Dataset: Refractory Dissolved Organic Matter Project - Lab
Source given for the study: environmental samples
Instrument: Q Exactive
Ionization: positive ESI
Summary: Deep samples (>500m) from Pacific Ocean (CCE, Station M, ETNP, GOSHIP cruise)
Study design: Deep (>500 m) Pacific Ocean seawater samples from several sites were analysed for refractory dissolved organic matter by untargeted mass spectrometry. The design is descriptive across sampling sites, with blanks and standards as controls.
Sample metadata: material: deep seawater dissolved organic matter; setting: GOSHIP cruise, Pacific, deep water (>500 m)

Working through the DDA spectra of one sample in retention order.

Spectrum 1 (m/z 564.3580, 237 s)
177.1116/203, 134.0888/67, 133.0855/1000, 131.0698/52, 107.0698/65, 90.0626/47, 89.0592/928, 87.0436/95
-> Tentative: dodecaethylene glycol (C24H50O13, [M+NH4]+), OCCOCCOCCOCCOCCOCCOCCOCCOCCOCCOCCOCCO, or a close isomer.
Peak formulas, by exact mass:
  87.0436: C4H7O2+
  89.0592: C4H9O2+
  131.0698: C6H11O3+
  133.0855: C6H13O3+
  177.1116: C8H17O4+

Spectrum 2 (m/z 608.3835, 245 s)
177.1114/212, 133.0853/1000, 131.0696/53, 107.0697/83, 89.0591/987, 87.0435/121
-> Formula C26H54O14, ion [M+NH4]+. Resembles HO-PEG13-OH (OCCOCCOCCOCCOCCOCCOCCOCCOCCOCCOCCOCCOCCO) but not peak for peak; possibly an isomer.
Peak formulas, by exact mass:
  87.0435: C4H7O2+
  89.0591: C4H9O2+
  133.0853: C6H13O3+
  177.1114: C8H17O4+

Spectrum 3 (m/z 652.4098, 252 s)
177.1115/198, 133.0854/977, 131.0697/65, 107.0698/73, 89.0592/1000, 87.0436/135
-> Formula C28H58O15, ion [M+NH4]+. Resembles HO-PEG14-OH (OCCOCCOCCOCCOCCOCCOCCOCCOCCOCCOCCOCCOCCOCCO) but not peak for peak; possibly an isomer.
Peak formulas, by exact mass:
  87.0436: C4H7O2+
  89.0592: C4H9O2+
  131.0697: C6H11O3+
  133.0854: C6H13O3+
  177.1115: C8H17O4+

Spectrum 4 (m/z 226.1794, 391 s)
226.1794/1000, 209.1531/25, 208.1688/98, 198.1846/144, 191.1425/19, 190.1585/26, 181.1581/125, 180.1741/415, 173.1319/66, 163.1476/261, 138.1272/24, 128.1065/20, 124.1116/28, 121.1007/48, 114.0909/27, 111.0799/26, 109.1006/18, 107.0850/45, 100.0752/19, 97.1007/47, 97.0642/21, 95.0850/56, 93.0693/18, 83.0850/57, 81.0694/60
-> Composition C13H24NO2+; not identified further. Estimated probability 1.00.
Peak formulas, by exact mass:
  81.0694: C6H9+
  83.0850: C6H11+
  93.0693: C7H9+
  95.0850: C7H11+
  97.0642: C6H9O+
  97.1007: C7H13+
  100.0752: C5H10NO+
  107.0850: C8H11+
  109.1006: C8H13+
  111.0799: C7H11O+
  114.0909: C6H12NO+
  121.1007: C9H13+
  124.1116: C8H14N+
  128.1065: C7H14NO+ loss of C6H10O
  138.1272: C9H16N+ loss of C4H8O2
  163.1476: C12H19+ loss of CH5NO2
  173.1319: C13H17+ loss of 2 H2O + NH3
  180.1741: C12H22N+ loss of CH2O2
  181.1581: C12H21O+ loss of CH3NO
  190.1585: C13H20N+ loss of 2 H2O
  191.1425: C13H19O+ loss of H2O + NH3
  198.1846: C12H24NO+ loss of CO
  208.1688: C13H22NO+ loss of H2O
  209.1531: C13H21O2+ loss of NH3
  226.1794: C13H24NO2+ precursor

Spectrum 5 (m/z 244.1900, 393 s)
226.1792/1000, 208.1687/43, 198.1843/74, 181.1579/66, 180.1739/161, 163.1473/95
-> Ion C13H26NO3+, likely [M+H]+ of C13H25NO3; structure open. Class: Fatty Acyls. Estimated probability 0.97.
Structure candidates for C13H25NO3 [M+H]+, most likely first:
  13-amino-13-oxotridecanoic acid, NC(=O)CCCCCCCCCCCC(=O)O (in silico), p=21%
  none of these, p=79%
Peak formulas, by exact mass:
  163.1473: C12H19+ loss of CH7NO3
  180.1739: C12H22N+ loss of CH2O2 + H2O
  181.1579: C12H21O+ loss of CH5NO2
  198.1843: C12H24NO+ loss of CH2O2
  208.1687: C13H22NO+ loss of 2 H2O
  226.1792: C13H24NO2+ loss of H2O

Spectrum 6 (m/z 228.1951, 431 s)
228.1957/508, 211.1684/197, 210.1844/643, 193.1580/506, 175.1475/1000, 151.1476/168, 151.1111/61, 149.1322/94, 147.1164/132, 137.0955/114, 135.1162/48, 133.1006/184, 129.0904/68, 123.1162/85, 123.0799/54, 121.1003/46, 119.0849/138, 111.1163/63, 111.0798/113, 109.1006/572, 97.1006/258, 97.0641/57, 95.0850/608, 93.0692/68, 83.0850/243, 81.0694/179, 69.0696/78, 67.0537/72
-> Composition C13H26NO2+; not identified further. Class: Fatty Acyls. Estimated probability 1.00.
Peak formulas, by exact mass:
  67.0537: C5H7+
  69.0696: C5H9+
  81.0694: C6H9+
  83.0850: C6H11+
  93.0692: C7H9+
  95.0850: C7H11+
  97.0641: C6H9O+
  97.1006: C7H13+
  109.1006: C8H13+
  111.0798: C7H11O+
  111.1163: C8H15+
  119.0849: C9H11+
  121.1003: C9H13+
  123.0799: C8H11O+
  123.1162: C9H15+
  129.0904: C7H13O2+ loss of C6H13N
  133.1006: C10H13+ loss of C3H13NO2
  135.1162: C10H15+ loss of C3H11NO2
  147.1164: C11H15+ loss of C2H11NO2
  149.1322: C11H17+ loss of C2H9NO2
  151.1111: C10H15O+ loss of C3H11NO
  151.1476: C11H19+ loss of C2H7NO2
  175.1475: C13H19+ loss of 2 H2O + NH3
  193.1580: C13H21O+ loss of H2O + NH3
  210.1844: C13H24NO+ loss of H2O
  211.1684: C13H23O2+ loss of NH3
  228.1957: C13H26NO2+ precursor

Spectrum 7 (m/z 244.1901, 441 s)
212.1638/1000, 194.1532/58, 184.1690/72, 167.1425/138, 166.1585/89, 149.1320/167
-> Ion C13H26NO3+, likely [M+H]+ of C13H25NO3; structure open. Estimated probability 0.98.
Peak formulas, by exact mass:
  149.1320: C11H17+ loss of C2H9NO3
  166.1585: C11H20N+ loss of C2H6O3
  167.1425: C11H19O+ loss of C2H7NO2
  184.1690: C11H22NO+ loss of C2H4O2
  194.1532: C12H20NO+ loss of CH6O2
  212.1638: C12H22NO2+ loss of CH4O

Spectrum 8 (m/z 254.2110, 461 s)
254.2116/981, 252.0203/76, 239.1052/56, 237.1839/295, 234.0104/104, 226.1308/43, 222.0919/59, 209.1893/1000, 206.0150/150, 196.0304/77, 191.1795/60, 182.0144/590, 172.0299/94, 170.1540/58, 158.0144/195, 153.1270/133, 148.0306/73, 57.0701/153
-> Composition C15H28NO2+; not identified further. May be an in-source fragment. Estimated probability 0.97.
Peak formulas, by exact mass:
  57.0701: C4H9+
  153.1270: C10H17O+
  170.1540: C10H20NO+ loss of C5H8O
  191.1795: C14H23+ loss of CH5NO2
  209.1893: C14H25O+ loss of CH3NO
  237.1839: C15H25O2+ loss of NH3
  254.2116: C15H28NO2+ precursor
